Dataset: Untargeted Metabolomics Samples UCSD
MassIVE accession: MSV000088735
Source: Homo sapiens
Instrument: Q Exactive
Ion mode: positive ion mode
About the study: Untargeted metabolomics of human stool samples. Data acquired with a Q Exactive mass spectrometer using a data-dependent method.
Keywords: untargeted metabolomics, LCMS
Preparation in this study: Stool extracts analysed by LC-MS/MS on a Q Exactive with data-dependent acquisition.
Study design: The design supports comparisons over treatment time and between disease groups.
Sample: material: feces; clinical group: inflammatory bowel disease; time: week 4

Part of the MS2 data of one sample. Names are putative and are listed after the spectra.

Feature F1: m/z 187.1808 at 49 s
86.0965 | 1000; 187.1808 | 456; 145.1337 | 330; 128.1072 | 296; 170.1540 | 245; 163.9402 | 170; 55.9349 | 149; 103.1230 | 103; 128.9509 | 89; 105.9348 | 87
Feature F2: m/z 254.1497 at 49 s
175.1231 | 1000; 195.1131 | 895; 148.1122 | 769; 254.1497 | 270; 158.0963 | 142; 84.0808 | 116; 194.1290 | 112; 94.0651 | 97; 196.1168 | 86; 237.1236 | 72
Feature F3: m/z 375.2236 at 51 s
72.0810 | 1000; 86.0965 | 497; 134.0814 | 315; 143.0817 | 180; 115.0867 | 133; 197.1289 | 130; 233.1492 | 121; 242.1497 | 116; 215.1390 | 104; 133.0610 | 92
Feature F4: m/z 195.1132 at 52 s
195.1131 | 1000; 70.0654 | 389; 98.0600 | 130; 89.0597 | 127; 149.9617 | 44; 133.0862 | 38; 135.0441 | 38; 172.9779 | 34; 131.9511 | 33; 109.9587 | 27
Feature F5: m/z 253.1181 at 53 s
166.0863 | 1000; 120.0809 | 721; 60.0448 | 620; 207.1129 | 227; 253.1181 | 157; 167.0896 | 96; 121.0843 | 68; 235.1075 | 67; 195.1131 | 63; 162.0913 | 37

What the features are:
F1 (187.1808): Likely formula C10H22N2O ([M+H]+, ion C10H23N2O+).
Peak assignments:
  187.1808: precursor
  170.1540: C10H20NO+ (loss of NH3)
  145.1337: C7H17N2O+ (loss of C3H6)
  128.1072: C7H14NO+ (loss of C3H9N)
  103.1230: C5H15N2+ (loss of C5H8O)
  86.0965: C5H12N+
F2 (254.1497): Ion formula probably C12H20N3O3+. Estimated probability 0.72.
Peak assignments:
  254.1497: precursor
  237.1236: C12H17N2O3+ (loss of NH3)
  195.1131: C10H15N2O2+ (loss of C2H5NO)
  194.1290: C10H16N3O+ (loss of C2H4O2)
  175.1231: C11H15N2+ (loss of CH5NO3)
  158.0963: C11H12N+ (loss of CH8N2O3)
  148.1122: C10H14N+
  94.0651: C6H8N+
  84.0808: C5H10N+
F3 (375.2236): Ion formula probably C16H31N4O6+. Estimated probability 0.69.
Peak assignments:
  242.1497: C11H20N3O3+
  233.1492: C10H21N2O4+
  215.1390: C10H19N2O3+
  197.1289: C10H17N2O2+
  143.0817: C6H11N2O2+
  134.0814: C5H12NO3+
  133.0610: C4H9N2O3+
  115.0867: C5H11N2O+
  86.0965: C5H12N+
  72.0810: C4H10N+
F4 (195.1132): Likely formula C10H14N2O2 ([M+H]+, ion C10H15N2O2+). Class: Carboxylic acids and derivatives. Estimated probability 0.93.
Peak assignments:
  195.1131: precursor
  135.0441: C8H7O2+ (loss of C2H8N2)
  98.0600: C5H8NO+ (loss of C5H7NO)
  70.0654: C4H8N+
Chance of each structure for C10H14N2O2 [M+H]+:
  O=C1C2CCCN2C(=O)C2CCCN12: 50%
  C=CCC1NC(=O)C2CCCN2C1=O: 4%
  O=C1NC2(CCC2)C(=O)N2CCCC12: 3%
  other: 43%
F5 (253.1181): Ser-phe, C12H16N2O4, [M+H]+, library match (level 2). SMILES NC(CO)C(=O)NC(Cc1ccccc1)C(=O)O.
Peak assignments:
  253.1181: precursor
  235.1075: C12H15N2O3+ (loss of H2O)
  207.1129: C11H15N2O2+ (loss of CH2O2)
  195.1131: C10H15N2O2+ (loss of C2H2O2)
  166.0863: C9H12NO2+ (loss of C3H5NO2)
  162.0913: C10H12NO+ (loss of C2H5NO3)
  120.0809: C8H10N+ phenylalanine immonium
  60.0448: C2H6NO+
